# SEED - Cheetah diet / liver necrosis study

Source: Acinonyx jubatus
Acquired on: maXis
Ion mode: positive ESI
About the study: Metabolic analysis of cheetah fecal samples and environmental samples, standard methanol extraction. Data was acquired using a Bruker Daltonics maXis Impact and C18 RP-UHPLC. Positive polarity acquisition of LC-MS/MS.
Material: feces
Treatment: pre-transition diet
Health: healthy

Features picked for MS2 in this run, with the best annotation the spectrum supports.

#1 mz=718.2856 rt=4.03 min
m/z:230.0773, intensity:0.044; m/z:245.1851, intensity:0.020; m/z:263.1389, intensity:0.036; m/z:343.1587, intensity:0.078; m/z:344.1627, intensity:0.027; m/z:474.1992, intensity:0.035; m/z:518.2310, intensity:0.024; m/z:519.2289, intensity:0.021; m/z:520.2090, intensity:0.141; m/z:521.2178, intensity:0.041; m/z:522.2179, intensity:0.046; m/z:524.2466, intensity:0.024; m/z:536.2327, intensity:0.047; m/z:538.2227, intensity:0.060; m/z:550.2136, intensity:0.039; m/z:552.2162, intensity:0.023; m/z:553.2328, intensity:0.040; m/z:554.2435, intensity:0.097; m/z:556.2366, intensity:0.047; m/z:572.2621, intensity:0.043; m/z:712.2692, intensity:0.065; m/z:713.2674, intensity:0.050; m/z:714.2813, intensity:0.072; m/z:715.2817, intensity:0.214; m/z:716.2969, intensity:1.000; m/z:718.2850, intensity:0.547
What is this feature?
Not annotated.

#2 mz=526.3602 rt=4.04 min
m/z:70.0666, intensity:0.132, label:C4H8N+; m/z:86.0971, intensity:0.098, label:C5H12N+; m/z:157.1345, intensity:0.176, label:C8H17N2O+; m/z:158.1372, intensity:0.020; m/z:183.1500, intensity:1.000, label:C10H19N2O+; m/z:184.1543, intensity:0.118; m/z:185.1290, intensity:0.071, label:C9H17N2O2+; m/z:211.1453, intensity:0.554, label:C11H19N2O2+; m/z:212.1486, intensity:0.080; m/z:229.1564, intensity:0.025; m/z:245.1872, intensity:0.264, label:C12H25N2O3+; m/z:246.1921, intensity:0.029; m/z:282.1813, intensity:0.063, label:C14H24N3O3+; m/z:324.2313, intensity:0.023; m/z:342.2399, intensity:0.505, label:C17H32N3O4+; m/z:343.2414, intensity:0.115; m/z:471.1444, intensity:0.021; m/z:483.1350, intensity:0.045; m/z:501.1459, intensity:0.055; m/z:524.1880, intensity:0.033
Identity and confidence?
Likely formula C26H47N5O6 ([M+H]+, ion C26H48N5O6+).

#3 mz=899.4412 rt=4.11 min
m/z:242.1149, intensity:0.183; m/z:259.1400, intensity:0.112; m/z:302.1511, intensity:0.704, label:C16H20N3O3+; m/z:303.1542, intensity:0.175; m/z:312.1684, intensity:0.057; m/z:382.1891, intensity:0.063; m/z:400.1989, intensity:0.324; m/z:401.1978, intensity:0.054; m/z:410.1814, intensity:0.164; m/z:411.1879, intensity:0.054; m/z:428.1936, intensity:0.406; m/z:429.1955, intensity:0.133; m/z:488.2314, intensity:0.154; m/z:489.2523, intensity:0.060; m/z:499.2272, intensity:0.123; m/z:500.2372, intensity:0.060; m/z:552.2958, intensity:0.056; m/z:570.3013, intensity:0.097; m/z:580.2889, intensity:0.198; m/z:581.2898, intensity:0.074; m/z:598.2950, intensity:0.374; m/z:599.3004, intensity:0.130; m/z:729.3338, intensity:1.000; m/z:730.3367, intensity:0.406; m/z:731.3474, intensity:0.113; m/z:817.4279, intensity:0.058, label:C42H57N8O9+; m/z:897.4061, intensity:0.084; m/z:899.4398, intensity:0.312, label:precursor
What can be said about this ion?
Likely formula C45H58N10O10 ([M+H]+, ion C45H59N10O10+).
